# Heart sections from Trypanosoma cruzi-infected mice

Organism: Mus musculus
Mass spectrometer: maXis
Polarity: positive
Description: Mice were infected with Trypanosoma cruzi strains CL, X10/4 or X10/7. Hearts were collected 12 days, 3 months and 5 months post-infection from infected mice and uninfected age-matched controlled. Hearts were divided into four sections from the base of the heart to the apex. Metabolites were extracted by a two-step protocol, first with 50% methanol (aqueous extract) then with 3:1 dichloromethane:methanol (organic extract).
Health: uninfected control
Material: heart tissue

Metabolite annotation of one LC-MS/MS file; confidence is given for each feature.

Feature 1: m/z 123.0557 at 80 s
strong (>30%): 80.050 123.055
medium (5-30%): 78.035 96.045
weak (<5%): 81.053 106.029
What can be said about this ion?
Nicotinamide, NC(=O)c1cccnc1; C6H6N2O, [M+H]+. No standard was run. Likely class: Pyridines and derivatives.
Candidates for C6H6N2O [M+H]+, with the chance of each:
  Nicotinamide, NC(=O)c1cccnc1 (0.90)
  other (0.10)
Peaks:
  78.035 C5H4N+ (loss of CH3NO)
  80.050 C5H6N+ (loss of HNCO)
  96.045 C5H6NO+ (loss of HCN)
  106.029 C6H4NO+ (loss of NH3)
  123.055 C6H7N2O+ precursor

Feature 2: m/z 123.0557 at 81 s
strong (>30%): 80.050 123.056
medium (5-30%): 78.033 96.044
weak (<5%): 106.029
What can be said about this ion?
Nicotinamide, NC(=O)c1cccnc1; C6H6N2O, [M+H]+. No standard was run.
Candidates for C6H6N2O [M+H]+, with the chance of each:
  Nicotinamide, NC(=O)c1cccnc1 (0.90)
  other (0.10)
Peaks:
  78.033 C5H4N+ (loss of CH3NO)
  80.050 C5H6N+ (loss of HNCO)
  96.044 C5H6NO+ (loss of HCN)
  123.056 C6H7N2O+ precursor

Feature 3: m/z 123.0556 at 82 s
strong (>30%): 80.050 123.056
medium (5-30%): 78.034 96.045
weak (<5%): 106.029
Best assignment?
Nicotinamide, NC(=O)c1cccnc1; C6H6N2O, [M+H]+. No standard was run.
Candidates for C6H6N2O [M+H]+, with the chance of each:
  Nicotinamide, NC(=O)c1cccnc1 (0.90)
  other (0.10)
Peaks:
  78.034 C5H4N+ (loss of CH3NO)
  80.050 C5H6N+ (loss of HNCO)
  96.045 C5H6NO+ (loss of HCN)
  106.029 C6H4NO+ (loss of NH3)
  123.056 C6H7N2O+ precursor

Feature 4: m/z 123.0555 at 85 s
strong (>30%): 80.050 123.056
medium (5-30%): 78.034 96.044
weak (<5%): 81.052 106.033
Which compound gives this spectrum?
Nicotinamide, NC(=O)c1cccnc1; C6H6N2O, [M+H]+. No standard was run.
Candidates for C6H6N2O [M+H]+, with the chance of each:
  Nicotinamide, NC(=O)c1cccnc1 (0.91)
  other (0.09)
Peaks:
  78.034 C5H4N+ (loss of CH3NO)
  80.050 C5H6N+ (loss of HNCO)
  96.044 C5H6NO+ (loss of HCN)
  123.056 C6H7N2O+ precursor

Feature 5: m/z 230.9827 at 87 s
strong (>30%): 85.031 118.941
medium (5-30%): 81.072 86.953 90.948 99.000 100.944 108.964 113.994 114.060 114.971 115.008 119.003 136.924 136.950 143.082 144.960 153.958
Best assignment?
No confident match or formula.

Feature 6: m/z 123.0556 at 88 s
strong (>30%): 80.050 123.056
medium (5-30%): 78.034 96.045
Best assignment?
Nicotinamide, NC(=O)c1cccnc1; C6H6N2O, [M+H]+. No standard was run.
Candidates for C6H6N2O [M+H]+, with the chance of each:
  Nicotinamide, NC(=O)c1cccnc1 (0.91)
  other (0.09)
Peaks:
  78.034 C5H4N+ (loss of CH3NO)
  80.050 C5H6N+ (loss of HNCO)
  96.045 C5H6NO+ (loss of HCN)
  123.056 C6H7N2O+ precursor

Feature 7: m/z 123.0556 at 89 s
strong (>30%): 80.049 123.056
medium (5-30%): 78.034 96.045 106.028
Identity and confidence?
Nicotinamide, NC(=O)c1cccnc1; C6H6N2O, [M+H]+. No standard was run.
Candidates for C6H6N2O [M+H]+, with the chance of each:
  Nicotinamide, NC(=O)c1cccnc1 (0.91)
  other (0.09)
Peaks:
  78.034 C5H4N+ (loss of CH3NO)
  80.049 C5H6N+ (loss of HNCO)
  96.045 C5H6NO+ (loss of HCN)
  106.028 C6H4NO+ (loss of NH3)
  123.056 C6H7N2O+ precursor

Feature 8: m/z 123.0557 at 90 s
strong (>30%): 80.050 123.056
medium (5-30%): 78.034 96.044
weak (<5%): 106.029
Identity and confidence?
Nicotinamide, NC(=O)c1cccnc1; C6H6N2O, [M+H]+. No standard was run.
Candidates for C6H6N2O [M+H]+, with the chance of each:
  Nicotinamide, NC(=O)c1cccnc1 (0.90)
  other (0.10)
Peaks:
  78.034 C5H4N+ (loss of CH3NO)
  80.050 C5H6N+ (loss of HNCO)
  96.044 C5H6NO+ (loss of HCN)
  106.029 C6H4NO+ (loss of NH3)
  123.056 C6H7N2O+ precursor

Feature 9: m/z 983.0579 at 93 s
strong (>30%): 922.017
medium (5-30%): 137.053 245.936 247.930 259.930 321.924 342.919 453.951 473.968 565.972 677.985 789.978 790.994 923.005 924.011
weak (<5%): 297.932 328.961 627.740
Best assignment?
No confident match or formula.

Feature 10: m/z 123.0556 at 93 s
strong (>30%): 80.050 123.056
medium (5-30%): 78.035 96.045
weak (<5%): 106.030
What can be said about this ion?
Nicotinamide, NC(=O)c1cccnc1; C6H6N2O, [M+H]+. No standard was run.
Candidates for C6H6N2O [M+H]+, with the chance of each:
  Nicotinamide, NC(=O)c1cccnc1 (0.90)
  other (0.10)
Peaks:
  78.035 C5H4N+ (loss of CH3NO)
  80.050 C5H6N+ (loss of HNCO)
  96.045 C5H6NO+ (loss of HCN)
  106.030 C6H4NO+ (loss of NH3)
  123.056 C6H7N2O+ precursor

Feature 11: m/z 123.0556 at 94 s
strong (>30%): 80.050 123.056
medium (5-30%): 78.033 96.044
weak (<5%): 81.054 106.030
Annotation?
Nicotinamide, NC(=O)c1cccnc1; C6H6N2O, [M+H]+. No standard was run. Likely class: Pyridines and derivatives.
Candidates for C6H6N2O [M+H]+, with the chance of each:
  Nicotinamide, NC(=O)c1cccnc1 (0.90)
  other (0.10)
Peaks:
  78.033 C5H4N+ (loss of CH3NO)
  80.050 C5H6N+ (loss of HNCO)
  96.044 C5H6NO+ (loss of HCN)
  106.030 C6H4NO+ (loss of NH3)
  123.056 C6H7N2O+ precursor

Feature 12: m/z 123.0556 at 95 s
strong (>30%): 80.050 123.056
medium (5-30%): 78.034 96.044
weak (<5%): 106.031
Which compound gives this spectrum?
Nicotinamide, NC(=O)c1cccnc1; C6H6N2O, [M+H]+. No standard was run.
Candidates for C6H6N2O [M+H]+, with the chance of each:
  Nicotinamide, NC(=O)c1cccnc1 (0.91)
  other (0.09)
Peaks:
  78.034 C5H4N+ (loss of CH3NO)
  80.050 C5H6N+ (loss of HNCO)
  96.044 C5H6NO+ (loss of HCN)
  123.056 C6H7N2O+ precursor
